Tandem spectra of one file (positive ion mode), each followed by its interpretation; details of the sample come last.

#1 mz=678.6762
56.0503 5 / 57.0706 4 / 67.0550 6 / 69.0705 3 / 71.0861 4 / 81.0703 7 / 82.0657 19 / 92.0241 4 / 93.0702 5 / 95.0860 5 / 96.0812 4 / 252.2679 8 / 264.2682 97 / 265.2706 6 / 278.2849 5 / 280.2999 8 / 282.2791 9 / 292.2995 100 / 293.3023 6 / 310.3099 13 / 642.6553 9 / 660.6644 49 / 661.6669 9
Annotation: ceramide; Cer 44:1;O2; C44H87NO3; [M+H]+. RT 17.5 min.
Peak formulas, by exact mass: 56.0503 C3H6N+; 67.0550 C5H7+; 71.0861 C5H11+; 81.0703 C6H9+; 82.0657 C5H8N+; 93.0702 C7H9+; 95.0860 C7H11+; 96.0812 C6H10N+; 278.2849 C19H36N+; 280.2999 C19H38N+; 282.2791 C18H36NO+; 642.6553 C44H84NO+ (loss of 2 H2O)

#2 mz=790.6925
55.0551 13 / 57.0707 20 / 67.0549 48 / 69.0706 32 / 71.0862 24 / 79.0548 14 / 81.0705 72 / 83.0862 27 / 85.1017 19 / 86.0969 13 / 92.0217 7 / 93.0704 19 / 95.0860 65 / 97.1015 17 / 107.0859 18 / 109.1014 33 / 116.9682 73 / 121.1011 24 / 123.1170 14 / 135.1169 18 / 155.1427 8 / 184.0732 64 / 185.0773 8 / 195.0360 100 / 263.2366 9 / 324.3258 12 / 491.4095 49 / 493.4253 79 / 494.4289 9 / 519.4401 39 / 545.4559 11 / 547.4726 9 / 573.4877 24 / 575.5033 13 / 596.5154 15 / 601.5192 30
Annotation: Level 4: C49H92NO6+. RT 17.5 min.
Peak formulas, by exact mass: 55.0551 C4H7+; 57.0707 C4H9+; 67.0549 C5H7+; 69.0706 C5H9+; 71.0862 C5H11+; 79.0548 C6H7+; 81.0705 C6H9+; 83.0862 C6H11+; 85.1017 C6H13+; 86.0969 C5H12N+; 93.0704 C7H9+; 95.0860 C7H11+; 97.1015 C7H13+; 107.0859 C8H11+; 109.1014 C8H13+; 121.1011 C9H13+; 123.1170 C9H15+; 135.1169 C10H15+; 155.1427 C10H19O+; 184.0732 C9H12O4+•; 491.4095 C31H55O4+; 493.4253 C31H57O4+; 547.4726 C35H63O4+; 573.4877 C37H65O4+; 575.5033 C37H67O4+; 601.5192 C39H69O4+ (loss of C10H23NO2)

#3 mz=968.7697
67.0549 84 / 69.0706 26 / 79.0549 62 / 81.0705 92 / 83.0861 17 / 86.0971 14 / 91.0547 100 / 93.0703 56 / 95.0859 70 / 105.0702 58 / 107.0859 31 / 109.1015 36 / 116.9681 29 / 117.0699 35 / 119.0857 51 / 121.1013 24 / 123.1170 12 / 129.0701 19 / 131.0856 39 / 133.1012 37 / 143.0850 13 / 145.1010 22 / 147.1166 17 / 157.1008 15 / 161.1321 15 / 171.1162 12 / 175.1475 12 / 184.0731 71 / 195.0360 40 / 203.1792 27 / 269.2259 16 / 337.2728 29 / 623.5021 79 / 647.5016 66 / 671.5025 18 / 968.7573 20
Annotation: Level 4: C63H102NO6+. RT 17.6 min.
Peak formulas, by exact mass: 67.0549 C5H7+; 69.0706 C5H9+; 79.0549 C6H7+; 81.0705 C6H9+; 83.0861 C6H11+; 86.0971 C5H12N+; 91.0547 C7H7+; 93.0703 C7H9+; 95.0859 C7H11+; 105.0702 C8H9+; 107.0859 C8H11+; 109.1015 C8H13+; 117.0699 C9H9+; 119.0857 C9H11+; 121.1013 C9H13+; 123.1170 C9H15+; 129.0701 C10H9+; 131.0856 C10H11+; 133.1012 C10H13+; 143.0850 C11H11+; 145.1010 C11H13+; 147.1166 C11H15+; 157.1008 C12H13+; 161.1321 C12H17+; 184.0731 C9H12O4+•; 203.1792 C15H23+

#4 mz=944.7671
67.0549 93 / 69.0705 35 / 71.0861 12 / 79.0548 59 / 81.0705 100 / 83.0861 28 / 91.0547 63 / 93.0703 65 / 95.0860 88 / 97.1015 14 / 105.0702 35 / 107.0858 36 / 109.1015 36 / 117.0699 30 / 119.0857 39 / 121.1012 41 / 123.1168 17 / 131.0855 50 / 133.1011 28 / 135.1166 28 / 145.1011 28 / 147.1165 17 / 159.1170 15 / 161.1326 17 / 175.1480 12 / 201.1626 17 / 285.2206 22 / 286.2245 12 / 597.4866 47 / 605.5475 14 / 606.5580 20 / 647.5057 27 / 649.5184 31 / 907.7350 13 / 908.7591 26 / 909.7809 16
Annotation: Lipid: TG 58:10 (C61H98O6, [M+NH4]+). RT 17.6 min.
Peak formulas, by exact mass: 67.0549 C5H7+; 69.0705 C5H9+; 71.0861 C5H11+; 79.0548 C6H7+; 81.0705 C6H9+; 83.0861 C6H11+; 91.0547 C7H7+; 93.0703 C7H9+; 95.0860 C7H11+; 97.1015 C7H13+; 105.0702 C8H9+; 107.0858 C8H11+; 109.1015 C8H13+; 117.0699 C9H9+; 119.0857 C9H11+; 121.1012 C9H13+; 123.1168 C9H15+; 131.0855 C10H11+; 133.1011 C10H13+; 135.1166 C10H15+; 145.1011 C11H13+; 147.1165 C11H15+; 159.1170 C12H15+; 161.1326 C12H17+; 175.1480 C13H19+; 647.5057 C43H67O4+

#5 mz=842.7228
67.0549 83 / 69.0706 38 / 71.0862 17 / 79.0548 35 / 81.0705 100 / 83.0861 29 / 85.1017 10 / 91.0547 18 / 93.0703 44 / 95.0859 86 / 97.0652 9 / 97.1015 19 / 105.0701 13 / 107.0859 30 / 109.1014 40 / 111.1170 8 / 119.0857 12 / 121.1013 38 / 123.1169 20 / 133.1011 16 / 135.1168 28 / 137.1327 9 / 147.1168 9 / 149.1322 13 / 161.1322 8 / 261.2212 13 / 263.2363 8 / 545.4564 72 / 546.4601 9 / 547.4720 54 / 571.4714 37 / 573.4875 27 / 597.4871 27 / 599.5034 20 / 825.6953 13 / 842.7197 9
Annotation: Level 3: TG 50:5 | C53H92O6 | [M+NH4]+. RT 17.6 min.
Peak formulas, by exact mass: 67.0549 C5H7+; 69.0706 C5H9+; 71.0862 C5H11+; 79.0548 C6H7+; 81.0705 C6H9+; 83.0861 C6H11+; 85.1017 C6H13+; 91.0547 C7H7+; 93.0703 C7H9+; 95.0859 C7H11+; 97.0652 C6H9O+; 97.1015 C7H13+; 105.0701 C8H9+; 107.0859 C8H11+; 109.1014 C8H13+; 111.1170 C8H15+; 119.0857 C9H11+; 121.1013 C9H13+; 123.1169 C9H15+; 133.1011 C10H13+; 135.1168 C10H15+; 137.1327 C10H17+; 147.1168 C11H15+; 149.1322 C11H17+; 161.1322 C12H17+; 261.2212 C18H29O+; 545.4564 C35H61O4+; 547.4720 C35H63O4+; 573.4875 C37H65O4+; 599.5034 C39H67O4+; 842.7197 C53H96NO6+ precursor

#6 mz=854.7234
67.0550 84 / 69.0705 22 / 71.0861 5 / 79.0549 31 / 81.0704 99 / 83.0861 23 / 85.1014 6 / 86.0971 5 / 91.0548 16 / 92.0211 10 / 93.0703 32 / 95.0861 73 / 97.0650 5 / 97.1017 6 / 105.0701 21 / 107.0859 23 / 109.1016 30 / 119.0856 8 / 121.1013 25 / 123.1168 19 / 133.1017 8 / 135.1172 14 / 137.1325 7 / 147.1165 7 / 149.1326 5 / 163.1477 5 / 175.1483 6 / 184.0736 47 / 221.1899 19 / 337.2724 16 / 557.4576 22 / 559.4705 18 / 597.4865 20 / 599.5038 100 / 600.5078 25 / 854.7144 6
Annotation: triacylglycerol; TG 51:6; C54H92O6; [M+NH4]+. RT 17.6 min.
Peak formulas, by exact mass: 67.0550 C5H7+; 69.0705 C5H9+; 71.0861 C5H11+; 79.0549 C6H7+; 81.0704 C6H9+; 83.0861 C6H11+; 85.1014 C6H13+; 91.0548 C7H7+; 93.0703 C7H9+; 95.0861 C7H11+; 97.0650 C6H9O+; 97.1017 C7H13+; 105.0701 C8H9+; 107.0859 C8H11+; 109.1016 C8H13+; 119.0856 C9H11+; 121.1013 C9H13+; 123.1168 C9H15+; 133.1017 C10H13+; 135.1172 C10H15+; 137.1325 C10H17+; 147.1165 C11H15+; 149.1326 C11H17+; 163.1477 C12H19+; 175.1483 C13H19+; 221.1899 C15H25O+; 557.4576 C36H61O4+; 599.5038 C39H67O4+

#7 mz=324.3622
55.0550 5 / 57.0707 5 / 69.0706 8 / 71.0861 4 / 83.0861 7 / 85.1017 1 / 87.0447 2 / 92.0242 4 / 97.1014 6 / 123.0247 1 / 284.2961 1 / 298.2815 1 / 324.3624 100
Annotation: The ion is C22H46N+. RT 17.6 min.
Peak formulas, by exact mass: 55.0550 C4H7+; 57.0707 C4H9+; 69.0706 C5H9+; 71.0861 C5H11+; 83.0861 C6H11+; 85.1017 C6H13+; 97.1014 C7H13+; 324.3624 C22H46N+ precursor

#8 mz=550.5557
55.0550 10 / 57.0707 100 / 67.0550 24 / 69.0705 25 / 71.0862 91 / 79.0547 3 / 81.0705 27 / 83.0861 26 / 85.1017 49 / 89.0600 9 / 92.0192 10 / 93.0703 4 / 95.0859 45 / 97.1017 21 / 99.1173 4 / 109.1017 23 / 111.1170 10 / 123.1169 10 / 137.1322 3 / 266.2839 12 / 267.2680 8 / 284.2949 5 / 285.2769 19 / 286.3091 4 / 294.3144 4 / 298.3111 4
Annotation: The ion is C36H72NO2+. RT 17.7 min.
Peak formulas, by exact mass: 55.0550 C4H7+; 57.0707 C4H9+; 67.0550 C5H7+; 69.0705 C5H9+; 71.0862 C5H11+; 81.0705 C6H9+; 83.0861 C6H11+; 85.1017 C6H13+; 93.0703 C7H9+; 95.0859 C7H11+; 97.1017 C7H13+; 99.1173 C7H15+; 109.1017 C8H13+; 111.1170 C8H15+; 123.1169 C9H15+; 284.2949 C18H38NO+

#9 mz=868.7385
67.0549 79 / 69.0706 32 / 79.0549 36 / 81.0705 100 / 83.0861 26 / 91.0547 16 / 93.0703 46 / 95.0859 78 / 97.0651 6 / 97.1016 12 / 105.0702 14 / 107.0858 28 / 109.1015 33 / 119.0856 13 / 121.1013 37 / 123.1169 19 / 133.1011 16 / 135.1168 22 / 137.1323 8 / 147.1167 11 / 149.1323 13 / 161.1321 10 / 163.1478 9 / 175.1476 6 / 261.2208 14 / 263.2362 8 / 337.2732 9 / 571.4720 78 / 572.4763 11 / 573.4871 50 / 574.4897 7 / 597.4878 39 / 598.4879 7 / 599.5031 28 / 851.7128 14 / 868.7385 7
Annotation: Level 3: TG 52:6 | C55H94O6 | [M+NH4]+. RT 17.7 min.
Peak formulas, by exact mass: 67.0549 C5H7+; 69.0706 C5H9+; 79.0549 C6H7+; 81.0705 C6H9+; 83.0861 C6H11+; 91.0547 C7H7+; 93.0703 C7H9+; 95.0859 C7H11+; 97.0651 C6H9O+; 97.1016 C7H13+; 105.0702 C8H9+; 107.0858 C8H11+; 109.1015 C8H13+; 119.0856 C9H11+; 121.1013 C9H13+; 123.1169 C9H15+; 133.1011 C10H13+; 135.1168 C10H15+; 137.1323 C10H17+; 147.1167 C11H15+; 149.1323 C11H17+; 161.1321 C12H17+; 163.1478 C12H19+; 571.4720 C37H63O4+; 597.4878 C39H65O4+; 599.5031 C39H67O4+; 851.7128 C55H95O6+ (loss of NH3); 868.7385 C55H98NO6+ precursor

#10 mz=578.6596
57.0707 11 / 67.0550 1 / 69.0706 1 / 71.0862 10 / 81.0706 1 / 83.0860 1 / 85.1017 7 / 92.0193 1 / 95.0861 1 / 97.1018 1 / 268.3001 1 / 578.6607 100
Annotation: The ion is C40H84N+. Class: Organonitrogen compounds. RT 17.7 min.
Peak formulas, by exact mass: 57.0707 C4H9+; 69.0706 C5H9+; 71.0862 C5H11+; 83.0860 C6H11+; 85.1017 C6H13+; 97.1018 C7H13+; 268.3001 C18H38N+; 578.6607 C40H84N+ precursor

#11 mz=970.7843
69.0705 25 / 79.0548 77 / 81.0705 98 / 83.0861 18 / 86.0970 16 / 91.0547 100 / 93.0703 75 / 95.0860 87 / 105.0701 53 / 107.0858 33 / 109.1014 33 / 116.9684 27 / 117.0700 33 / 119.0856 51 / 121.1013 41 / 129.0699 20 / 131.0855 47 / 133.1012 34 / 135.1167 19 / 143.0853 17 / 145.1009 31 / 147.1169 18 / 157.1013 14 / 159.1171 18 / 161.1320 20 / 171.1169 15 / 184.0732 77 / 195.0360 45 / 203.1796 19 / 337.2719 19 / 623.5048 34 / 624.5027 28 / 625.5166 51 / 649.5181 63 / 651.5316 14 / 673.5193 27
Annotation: Precursor ion composition C63H104NO6+; no structure assigned. RT 17.7 min.
Peak formulas, by exact mass: 69.0705 C5H9+; 79.0548 C6H7+; 81.0705 C6H9+; 83.0861 C6H11+; 86.0970 C5H12N+; 91.0547 C7H7+; 93.0703 C7H9+; 95.0860 C7H11+; 105.0701 C8H9+; 107.0858 C8H11+; 109.1014 C8H13+; 117.0700 C9H9+; 119.0856 C9H11+; 121.1013 C9H13+; 129.0699 C10H9+; 131.0855 C10H11+; 133.1012 C10H13+; 135.1167 C10H15+; 143.0853 C11H11+; 145.1009 C11H13+; 147.1169 C11H15+; 157.1013 C12H13+; 159.1171 C12H15+; 161.1320 C12H17+; 171.1169 C13H15+; 184.0732 C9H12O4+•; 203.1796 C15H23+; 623.5048 C41H67O4+; 673.5193 C45H69O4+

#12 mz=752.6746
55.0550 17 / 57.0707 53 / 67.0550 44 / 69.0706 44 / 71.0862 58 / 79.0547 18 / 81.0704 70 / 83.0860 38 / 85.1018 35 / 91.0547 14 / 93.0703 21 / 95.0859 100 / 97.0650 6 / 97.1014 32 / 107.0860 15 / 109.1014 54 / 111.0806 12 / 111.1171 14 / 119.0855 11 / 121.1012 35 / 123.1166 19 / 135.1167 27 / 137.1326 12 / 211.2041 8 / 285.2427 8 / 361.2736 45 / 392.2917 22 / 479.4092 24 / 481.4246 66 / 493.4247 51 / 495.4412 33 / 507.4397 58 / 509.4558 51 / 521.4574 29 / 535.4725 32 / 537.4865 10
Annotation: Level 3: TG 43:1 | C46H86O6 | [M+NH4]+. RT 17.8 min.
Peak formulas, by exact mass: 55.0550 C4H7+; 57.0707 C4H9+; 67.0550 C5H7+; 69.0706 C5H9+; 71.0862 C5H11+; 79.0547 C6H7+; 81.0704 C6H9+; 83.0860 C6H11+; 85.1018 C6H13+; 91.0547 C7H7+; 93.0703 C7H9+; 95.0859 C7H11+; 97.0650 C6H9O+; 97.1014 C7H13+; 107.0860 C8H11+; 109.1014 C8H13+; 111.0806 C7H11O+; 111.1171 C8H15+; 119.0855 C9H11+; 121.1012 C9H13+; 123.1166 C9H15+; 135.1167 C10H15+; 137.1326 C10H17+; 285.2427 C17H33O3+; 361.2736 C23H37O3+; 495.4412 C31H59O4+; 521.4574 C33H61O4+; 535.4725 C34H63O4+

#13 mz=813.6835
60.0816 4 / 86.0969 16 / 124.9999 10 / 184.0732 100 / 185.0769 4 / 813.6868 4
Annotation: Fragments are those of a sphingomyelin. Mass fits SM 42:2;O2, C47H93N2O6P, as [M+H]+. RT 17.8 min.
Peak formulas, by exact mass: 86.0969 C5H12N+; 124.9999 C2H6O4P+; 184.0732 C5H15NO4P+; 813.6868 C47H94N2O6P+ precursor

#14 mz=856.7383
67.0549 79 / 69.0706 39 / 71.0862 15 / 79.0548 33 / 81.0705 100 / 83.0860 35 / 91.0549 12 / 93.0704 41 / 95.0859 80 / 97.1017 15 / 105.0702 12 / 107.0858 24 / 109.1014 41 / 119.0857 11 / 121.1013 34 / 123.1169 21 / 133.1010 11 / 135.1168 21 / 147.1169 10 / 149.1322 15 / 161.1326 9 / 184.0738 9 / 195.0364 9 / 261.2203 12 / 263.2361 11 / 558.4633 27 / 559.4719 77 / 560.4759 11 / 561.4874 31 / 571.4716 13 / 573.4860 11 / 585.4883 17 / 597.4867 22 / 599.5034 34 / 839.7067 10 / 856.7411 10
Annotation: [M+NH4]+ of TG 51:5, C54H94O6 (rule-based lipid annotation). RT 17.8 min.
Peak formulas, by exact mass: 67.0549 C5H7+; 69.0706 C5H9+; 71.0862 C5H11+; 79.0548 C6H7+; 81.0705 C6H9+; 83.0860 C6H11+; 91.0549 C7H7+; 93.0704 C7H9+; 95.0859 C7H11+; 97.1017 C7H13+; 105.0702 C8H9+; 107.0858 C8H11+; 109.1014 C8H13+; 119.0857 C9H11+; 121.1013 C9H13+; 123.1169 C9H15+; 133.1010 C10H13+; 135.1168 C10H15+; 147.1169 C11H15+; 149.1322 C11H17+; 161.1326 C12H17+; 559.4719 C36H63O4+; 561.4874 C36H65O4+; 585.4883 C38H65O4+; 599.5034 C39H67O4+; 856.7411 C54H98NO6+ precursor

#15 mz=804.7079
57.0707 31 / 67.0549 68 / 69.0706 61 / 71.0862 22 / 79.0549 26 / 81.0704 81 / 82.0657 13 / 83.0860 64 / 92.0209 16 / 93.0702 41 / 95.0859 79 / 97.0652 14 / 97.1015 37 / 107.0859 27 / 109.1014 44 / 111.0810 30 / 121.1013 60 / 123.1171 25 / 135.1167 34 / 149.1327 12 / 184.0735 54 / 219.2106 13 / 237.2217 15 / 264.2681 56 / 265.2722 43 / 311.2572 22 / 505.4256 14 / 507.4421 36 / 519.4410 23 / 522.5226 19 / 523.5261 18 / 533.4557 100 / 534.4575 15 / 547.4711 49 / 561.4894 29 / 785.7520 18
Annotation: The ion is best explained as C50H94NO6+. RT 17.8 min.
Peak formulas, by exact mass: 57.0707 C4H9+; 67.0549 C5H7+; 69.0706 C5H9+; 71.0862 C5H11+; 79.0549 C6H7+; 81.0704 C6H9+; 82.0657 C5H8N+; 83.0860 C6H11+; 93.0702 C7H9+; 95.0859 C7H11+; 97.0652 C6H9O+; 97.1015 C7H13+; 107.0859 C8H11+; 109.1014 C8H13+; 111.0810 C7H11O+; 121.1013 C9H13+; 123.1171 C9H15+; 135.1167 C10H15+; 149.1327 C11H17+; 184.0735 C9H12O4+•; 219.2106 C16H27+; 237.2217 C16H29O+; 505.4256 C32H57O4+; 507.4421 C32H59O4+; 519.4410 C33H59O4+; 523.5261 C38H67+; 561.4894 C36H65O4+

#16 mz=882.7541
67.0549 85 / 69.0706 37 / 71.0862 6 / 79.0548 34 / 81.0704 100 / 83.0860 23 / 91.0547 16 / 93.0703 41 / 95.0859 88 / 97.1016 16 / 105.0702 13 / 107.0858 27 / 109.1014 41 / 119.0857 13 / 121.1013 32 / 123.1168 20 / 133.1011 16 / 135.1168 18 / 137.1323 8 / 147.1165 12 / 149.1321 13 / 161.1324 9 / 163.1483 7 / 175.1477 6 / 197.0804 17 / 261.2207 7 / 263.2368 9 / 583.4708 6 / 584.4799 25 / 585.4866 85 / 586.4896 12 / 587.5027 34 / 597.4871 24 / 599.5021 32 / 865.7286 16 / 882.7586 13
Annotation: triacylglycerol; TG 53:6; C56H96O6; [M+NH4]+. Only the total of carbons and double bonds is known. RT 17.8 min.
Peak formulas, by exact mass: 67.0549 C5H7+; 69.0706 C5H9+; 71.0862 C5H11+; 79.0548 C6H7+; 81.0704 C6H9+; 83.0860 C6H11+; 91.0547 C7H7+; 93.0703 C7H9+; 95.0859 C7H11+; 97.1016 C7H13+; 105.0702 C8H9+; 107.0858 C8H11+; 109.1014 C8H13+; 119.0857 C9H11+; 121.1013 C9H13+; 123.1168 C9H15+; 133.1011 C10H13+; 135.1168 C10H15+; 137.1323 C10H17+; 147.1165 C11H15+; 149.1321 C11H17+; 161.1324 C12H17+; 163.1483 C12H19+; 175.1477 C13H19+; 197.0804 C10H13O4+; 263.2368 C18H31O+; 584.4799 C38H64O4+•; 865.7286 C56H97O6+ (loss of NH3); 882.7586 C56H100NO6+ precursor

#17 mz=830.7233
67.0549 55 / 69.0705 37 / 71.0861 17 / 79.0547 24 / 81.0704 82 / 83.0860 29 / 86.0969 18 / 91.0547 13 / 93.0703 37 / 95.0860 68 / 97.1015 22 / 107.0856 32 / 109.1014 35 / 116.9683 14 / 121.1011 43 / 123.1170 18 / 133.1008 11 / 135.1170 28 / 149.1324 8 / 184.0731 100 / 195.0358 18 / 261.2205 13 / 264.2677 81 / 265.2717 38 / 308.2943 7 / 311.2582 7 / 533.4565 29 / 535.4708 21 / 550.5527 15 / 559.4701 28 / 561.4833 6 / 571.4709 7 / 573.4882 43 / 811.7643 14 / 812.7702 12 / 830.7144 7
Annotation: Formula only (level 4): ion C52H96NO6+; adduct uncertain. RT 17.9 min.
Peak formulas, by exact mass: 67.0549 C5H7+; 69.0705 C5H9+; 71.0861 C5H11+; 79.0547 C6H7+; 81.0704 C6H9+; 83.0860 C6H11+; 86.0969 C5H12N+; 91.0547 C7H7+; 93.0703 C7H9+; 95.0860 C7H11+; 97.1015 C7H13+; 107.0856 C8H11+; 109.1014 C8H13+; 121.1011 C9H13+; 123.1170 C9H15+; 133.1008 C10H13+; 135.1170 C10H15+; 149.1324 C11H17+; 184.0731 C9H12O4+•; 311.2582 C19H35O3+; 533.4565 C34H61O4+; 573.4882 C37H65O4+

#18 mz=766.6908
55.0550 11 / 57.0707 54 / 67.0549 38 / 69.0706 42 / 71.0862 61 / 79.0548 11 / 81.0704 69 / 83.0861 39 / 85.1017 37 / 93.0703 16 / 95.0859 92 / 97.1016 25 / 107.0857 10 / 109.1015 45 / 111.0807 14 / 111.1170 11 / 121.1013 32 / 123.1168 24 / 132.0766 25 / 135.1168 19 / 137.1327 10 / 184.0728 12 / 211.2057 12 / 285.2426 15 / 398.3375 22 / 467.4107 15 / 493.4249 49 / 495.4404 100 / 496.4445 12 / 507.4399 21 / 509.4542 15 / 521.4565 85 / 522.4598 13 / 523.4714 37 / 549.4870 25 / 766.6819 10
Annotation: [M+NH4]+ of TG 44:1, C47H88O6 (rule-based lipid annotation). RT 17.9 min.
Peak formulas, by exact mass: 55.0550 C4H7+; 57.0707 C4H9+; 67.0549 C5H7+; 69.0706 C5H9+; 71.0862 C5H11+; 79.0548 C6H7+; 81.0704 C6H9+; 83.0861 C6H11+; 85.1017 C6H13+; 93.0703 C7H9+; 95.0859 C7H11+; 97.1016 C7H13+; 107.0857 C8H11+; 109.1015 C8H13+; 111.0807 C7H11O+; 111.1170 C8H15+; 121.1013 C9H13+; 123.1168 C9H15+; 135.1168 C10H15+; 137.1327 C10H17+; 211.2057 C14H27O+; 285.2426 C17H33O3+; 467.4107 C29H55O4+; 493.4249 C31H57O4+; 521.4565 C33H61O4+

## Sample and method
Sample origin: Homo sapiens
Acquired on: Q-Exactive MS
Study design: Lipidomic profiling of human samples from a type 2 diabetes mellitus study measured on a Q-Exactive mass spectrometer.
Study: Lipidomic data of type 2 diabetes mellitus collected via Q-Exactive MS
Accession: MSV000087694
